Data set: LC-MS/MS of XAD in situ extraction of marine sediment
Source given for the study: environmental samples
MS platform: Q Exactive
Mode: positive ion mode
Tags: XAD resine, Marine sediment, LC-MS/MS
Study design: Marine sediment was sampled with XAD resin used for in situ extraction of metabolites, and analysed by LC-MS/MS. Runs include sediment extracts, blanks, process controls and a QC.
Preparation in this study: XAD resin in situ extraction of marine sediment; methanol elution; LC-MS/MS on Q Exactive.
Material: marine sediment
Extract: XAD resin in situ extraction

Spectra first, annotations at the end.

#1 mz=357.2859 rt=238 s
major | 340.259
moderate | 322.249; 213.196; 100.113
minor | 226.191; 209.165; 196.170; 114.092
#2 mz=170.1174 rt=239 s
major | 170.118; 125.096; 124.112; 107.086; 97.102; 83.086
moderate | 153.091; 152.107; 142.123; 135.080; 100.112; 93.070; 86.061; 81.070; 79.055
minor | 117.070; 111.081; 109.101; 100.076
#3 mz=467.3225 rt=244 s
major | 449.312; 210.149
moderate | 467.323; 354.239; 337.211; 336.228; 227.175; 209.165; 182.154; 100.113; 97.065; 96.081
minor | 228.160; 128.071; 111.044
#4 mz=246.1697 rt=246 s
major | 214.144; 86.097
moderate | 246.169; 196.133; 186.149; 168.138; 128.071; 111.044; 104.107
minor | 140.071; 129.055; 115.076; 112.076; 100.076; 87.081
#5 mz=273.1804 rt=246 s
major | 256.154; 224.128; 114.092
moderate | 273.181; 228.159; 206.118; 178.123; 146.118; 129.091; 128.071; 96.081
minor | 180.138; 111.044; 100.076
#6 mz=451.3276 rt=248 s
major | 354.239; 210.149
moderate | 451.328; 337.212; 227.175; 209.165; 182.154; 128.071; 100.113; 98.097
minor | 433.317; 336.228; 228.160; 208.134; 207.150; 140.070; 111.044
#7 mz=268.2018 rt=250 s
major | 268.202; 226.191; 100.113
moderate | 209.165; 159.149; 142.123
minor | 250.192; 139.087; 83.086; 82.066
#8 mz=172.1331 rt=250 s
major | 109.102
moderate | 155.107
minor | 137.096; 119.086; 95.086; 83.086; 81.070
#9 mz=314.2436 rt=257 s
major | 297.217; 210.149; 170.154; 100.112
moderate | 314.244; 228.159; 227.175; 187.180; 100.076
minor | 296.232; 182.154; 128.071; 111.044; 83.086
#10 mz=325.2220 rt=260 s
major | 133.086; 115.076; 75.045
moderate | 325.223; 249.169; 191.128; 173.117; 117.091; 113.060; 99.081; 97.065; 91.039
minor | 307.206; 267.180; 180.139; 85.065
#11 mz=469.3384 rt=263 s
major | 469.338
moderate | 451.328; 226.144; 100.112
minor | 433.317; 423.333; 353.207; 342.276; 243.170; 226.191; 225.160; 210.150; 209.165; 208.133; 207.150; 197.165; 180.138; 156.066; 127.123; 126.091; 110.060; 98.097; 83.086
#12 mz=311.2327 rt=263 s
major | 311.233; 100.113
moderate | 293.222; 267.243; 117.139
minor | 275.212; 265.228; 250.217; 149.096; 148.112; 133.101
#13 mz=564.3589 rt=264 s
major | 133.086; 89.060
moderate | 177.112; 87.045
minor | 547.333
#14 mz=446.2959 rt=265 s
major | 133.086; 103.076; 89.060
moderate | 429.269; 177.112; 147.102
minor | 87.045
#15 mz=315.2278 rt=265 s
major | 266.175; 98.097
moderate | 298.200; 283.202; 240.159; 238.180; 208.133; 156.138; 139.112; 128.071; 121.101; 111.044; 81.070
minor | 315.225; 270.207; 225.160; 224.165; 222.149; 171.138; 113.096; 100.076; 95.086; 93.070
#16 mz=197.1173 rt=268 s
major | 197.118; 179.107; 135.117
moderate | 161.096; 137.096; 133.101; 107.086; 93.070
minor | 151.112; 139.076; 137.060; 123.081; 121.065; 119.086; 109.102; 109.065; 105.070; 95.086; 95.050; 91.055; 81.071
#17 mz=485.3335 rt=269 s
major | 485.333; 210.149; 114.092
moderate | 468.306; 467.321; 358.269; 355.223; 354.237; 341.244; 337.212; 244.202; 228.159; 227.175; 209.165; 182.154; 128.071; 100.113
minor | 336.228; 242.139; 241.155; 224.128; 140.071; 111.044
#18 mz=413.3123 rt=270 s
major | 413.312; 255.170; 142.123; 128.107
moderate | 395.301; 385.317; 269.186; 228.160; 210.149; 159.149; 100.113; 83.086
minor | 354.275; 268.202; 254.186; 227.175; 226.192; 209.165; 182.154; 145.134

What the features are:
1 (357.2859): The ion is C18H37N4O3+.
Ranked candidates: O=C1CCCCCNC(=O)CCCCCNC(=O)CCCCCN1 as [M+NH4]+, p=0.22; NCCCCCC(=O)NCCCCCC(=O)NCCCCCC(N)=O as [M+H]+ (in silico), p=0.05; none of these, p=0.73
Fragment ions: 340.259: C18H34N3O3+; 322.249: C18H32N3O2+; 226.191: C12H24N3O+; 213.196: C12H25N2O+; 209.165: C12H21N2O+; 196.170: C12H22NO+; 114.092: C6H12NO+; 100.113: C6H14N+
2 (170.1174): The ion is C9H16NO2+.
Fragment ions: 170.118: C9H16NO2+ precursor; 153.091: C9H13O2+; 152.107: C9H14NO+; 142.123: C8H16NO+; 135.080: C9H11O+; 125.096: C8H13O+; 124.112: C8H14N+; 117.070: C9H9+; 111.081: C7H11O+; 109.101: C8H13+; 107.086: C8H11+; 100.112: C6H14N+; 100.076: C5H10NO+; 97.102: C7H13+; 93.070: C7H9+; 86.061: C4H8NO+; 83.086: C6H11+; 81.070: C6H9+; 79.055: C6H7+
3 (467.3225): Ion C24H43N4O5+, likely [M+H]+ of C24H42N4O5; structure open. Estimated probability 0.89.
Fragment ions: 467.323: C24H43N4O5+ precursor; 449.312: C24H41N4O4+; 354.239: C18H32N3O4+; 336.228: C18H30N3O3+; 228.160: C12H22NO3+; 227.175: C12H23N2O2+; 210.149: C12H20NO2+; 209.165: C12H21N2O+; 182.154: C11H20NO+; 128.071: C6H10NO2+; 111.044: C6H7O2+; 100.113: C6H14N+; 97.065: C6H9O+; 96.081: C6H10N+
4 (246.1697): The ion is C12H24NO4+.
Fragment ions: 246.169: C12H24NO4+ precursor; 214.144: C11H20NO3+; 196.133: C11H18NO2+; 186.149: C10H20NO2+; 168.138: C10H18NO+; 129.055: C6H9O3+; 128.071: C6H10NO2+; 115.076: C6H11O2+; 112.076: C6H10NO+; 111.044: C6H7O2+; 104.107: C5H14NO+; 100.076: C5H10NO+; 87.081: C5H11O+; 86.097: C5H12N+
5 (273.1804): Ion C13H25N2O4+, likely [M+H]+ of C13H24N2O4; structure open.
Ranked candidates for C13H24N2O4 [M+H]+: COC(=O)CCCCCNC(=O)CCCCC(N)=O (in silico), p=0.19; none of these, p=0.81
Fragment ions: 273.181: C13H25N2O4+ precursor; 256.154: C13H22NO4+; 228.159: C12H22NO3+; 224.128: C12H18NO3+; 206.118: C12H16NO2+; 180.138: C11H18NO+; 178.123: C11H16NO+; 146.118: C7H16NO2+; 129.091: C7H13O2+; 128.071: C6H10NO2+; 114.092: C6H12NO+; 111.044: C6H7O2+; 100.076: C5H10NO+; 96.081: C6H10N+
6 (451.3276): The ion is C24H43N4O4+. Estimated probability 0.98.
Fragment ions: 451.328: C24H43N4O4+ precursor; 433.317: C24H41N4O3+; 354.239: C18H32N3O4+; 337.212: C18H29N2O4+; 336.228: C18H30N3O3+; 228.160: C12H22NO3+; 227.175: C12H23N2O2+; 210.149: C12H20NO2+; 209.165: C12H21N2O+; 208.134: C12H18NO2+; 207.150: C12H19N2O+; 182.154: C11H20NO+; 140.070: C7H10NO2+; 128.071: C6H10NO2+; 111.044: C6H7O2+; 100.113: C6H14N+; 98.097: C6H12N+
7 (268.2018): Ion C14H26N3O2+, likely [M+H]+ of C14H25N3O2; structure open. Estimated probability 0.98.
Fragment ions: 268.202: C14H26N3O2+ precursor; 250.192: C14H24N3O+; 226.191: C12H24N3O+; 209.165: C12H21N2O+; 159.149: C8H19N2O+; 142.123: C8H16NO+; 139.087: C7H11N2O+; 100.113: C6H14N+; 83.086: C6H11+; 82.066: C5H8N+
8 (172.1331): The ion is C9H18NO2+. Estimated probability 1.00.
Fragment ions: 155.107: C9H15O2+; 137.096: C9H13O+; 119.086: C9H11+; 109.102: C8H13+; 95.086: C7H11+; 83.086: C6H11+; 81.070: C6H9+
9 (314.2436): Ion C16H32N3O3+, likely [M+H]+ of C16H31N3O3; structure open. Likely class: Fatty Acyls.
Fragment ions: 314.244: C16H32N3O3+ precursor; 297.217: C16H29N2O3+; 228.159: C12H22NO3+; 227.175: C12H23N2O2+; 210.149: C12H20NO2+; 187.180: C10H23N2O+; 182.154: C11H20NO+; 170.154: C10H20NO+; 128.071: C6H10NO2+; 111.044: C6H7O2+; 100.112: C6H14N+; 100.076: C5H10NO+; 83.086: C6H11+
10 (325.2220): Ion C15H33O7+, likely [M+H]+ of C15H32O7; structure open.
Ranked candidates for C15H32O7 [M+H]+: CC(O)COCC(COCC(C)OCC(C)O)OCC(C)O, p=0.12; CC(O)COC(C)COCC(O)COC(C)COC(C)CO, p=0.05; none of these, p=0.83
Fragment ions: 325.223: C15H33O7+ precursor; 267.180: C12H27O6+; 249.169: C12H25O5+; 191.128: C9H19O4+; 173.117: C9H17O3+; 133.086: C6H13O3+; 117.091: C6H13O2+; 115.076: C6H11O2+; 113.060: C6H9O2+; 99.081: C6H11O+; 97.065: C6H9O+; 91.039: C3H7O3+; 85.065: C5H9O+; 75.045: C3H7O2+
11 (469.3384): The ion is C24H45N4O5+. Likely class: Lactams.
Fragment ions: 469.338: C24H45N4O5+ precursor; 451.328: C24H43N4O4+; 433.317: C24H41N4O3+; 423.333: C23H43N4O3+; 353.207: C18H29N2O5+; 342.276: C18H36N3O3+; 243.170: C12H23N2O3+; 226.144: C12H20NO3+; 225.160: C12H21N2O2+; 210.150: C12H20NO2+; 209.165: C12H21N2O+; 208.133: C12H18NO2+; 207.150: C12H19N2O+; 197.165: C11H21N2O+; 180.138: C11H18NO+; 156.066: C7H10NO3+; 127.123: C7H15N2+; 126.091: C7H12NO+; 110.060: C6H8NO+; 100.112: C6H14N+; 98.097: C6H12N+; 83.086: C6H11+
12 (311.2327): The ion is C17H31N2O3+. Estimated probability 0.98.
Fragment ions: 311.233: C17H31N2O3+ precursor; 293.222: C17H29N2O2+; 275.212: C17H27N2O+; 267.243: C16H31N2O+; 265.228: C16H29N2O+; 250.217: C16H28NO+; 149.096: C10H13O+; 148.112: C10H14N+; 133.101: C10H13+; 117.139: C6H17N2+; 100.113: C6H14N+
13 (564.3589): [M+NH4]+ of dodecaethylene glycol (C24H50O13); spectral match. C(COCCOCCOCCOCCOCCOCCOCCOCCOCCO)OCCOCCO.
Fragment ions: 547.333: C24H51O13+; 177.112: C8H17O4+; 133.086: C6H13O3+; 89.060: C4H9O2+; 87.045: C4H7O2+
14 (446.2959): Ion C19H44NO10+, likely [M+NH4]+ of C19H40O10; structure open. Estimated probability 0.99.
Ranked candidates for C19H40O10 [M+NH4]+: nonaethylene glycol monomethyl ether, COCCOCCOCCOCCOCCOCCOCCOCCOCCO, p=0.50; none of these, p=0.50
Fragment ions: 429.269: C19H41O10+; 177.112: C8H17O4+; 147.102: C7H15O3+; 133.086: C6H13O3+; 103.076: C5H11O2+; 89.060: C4H9O2+; 87.045: C4H7O2+
15 (315.2278): Tentative composition C16H31N2O4+. Estimated probability 0.53.
Fragment ions: 315.225: C16H31N2O4+ precursor; 283.202: C15H27N2O3+; 270.207: C15H28NO3+; 266.175: C15H24NO3+; 240.159: C13H22NO3+; 238.180: C14H24NO2+; 225.160: C12H21N2O2+; 224.165: C13H22NO2+; 222.149: C13H20NO2+; 171.138: C10H19O2+; 156.138: C9H18NO+; 139.112: C9H15O+; 128.071: C6H10NO2+; 121.101: C9H13+; 113.096: C7H13O+; 111.044: C6H7O2+; 100.076: C5H10NO+; 98.097: C6H12N+; 95.086: C7H11+; 93.070: C7H9+; 81.070: C6H9+
16 (197.1173): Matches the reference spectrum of Loliolide. Formula C11H16O3, ion [M+H]+, structure CC1(C)CC(O)CC2(C)OC(=O)C=C12.
Fragment ions: 197.118: C11H17O3+ precursor; 179.107: C11H15O2+; 161.096: C11H13O+; 151.112: C10H15O+; 137.096: C9H13O+; 137.060: C8H9O2+; 135.117: C10H15+; 133.101: C10H13+; 123.081: C8H11O+; 121.065: C8H9O+; 119.086: C9H11+; 109.102: C8H13+; 109.065: C7H9O+; 107.086: C8H11+; 105.070: C8H9+; 95.086: C7H11+; 95.050: C6H7O+; 93.070: C7H9+; 91.055: C7H7+; 81.071: C6H9+
17 (485.3335): Ion C24H45N4O6+, likely [M+H]+ of C24H44N4O6; structure open.
Fragment ions: 485.333: C24H45N4O6+ precursor; 355.223: C18H31N2O5+; 341.244: C18H33N2O4+; 337.212: C18H29N2O4+; 244.202: C12H26N3O2+; 242.139: C12H20NO4+; 241.155: C12H21N2O3+; 228.159: C12H22NO3+; 227.175: C12H23N2O2+; 224.128: C12H18NO3+; 210.149: C12H20NO2+; 209.165: C12H21N2O+; 182.154: C11H20NO+; 140.071: C7H10NO2+; 128.071: C6H10NO2+; 114.092: C6H12NO+; 111.044: C6H7O2+; 100.113: C6H14N+
18 (413.3123): Ion C21H41N4O4+, likely [M+H]+ of C21H40N4O4; structure open.
Ranked candidates for C21H40N4O4 [M+H]+: CC(=O)NCCCCCCNC(=O)CCCCC(=O)NCCCCCCNC=O (in silico), p=0.12; none of these, p=0.88
Fragment ions: 413.312: C21H41N4O4+ precursor; 395.301: C21H39N4O3+; 385.317: C20H41N4O3+; 354.275: C19H36N3O3+; 269.186: C14H25N2O3+; 268.202: C14H26N3O2+; 255.170: C13H23N2O3+; 254.186: C13H24N3O2+; 228.160: C12H22NO3+; 227.175: C12H23N2O2+; 226.192: C12H24N3O+; 210.149: C12H20NO2+; 209.165: C12H21N2O+; 182.154: C11H20NO+; 159.149: C8H19N2O+; 145.134: C7H17N2O+; 142.123: C8H16NO+; 128.107: C7H14NO+; 100.113: C6H14N+; 83.086: C6H11+
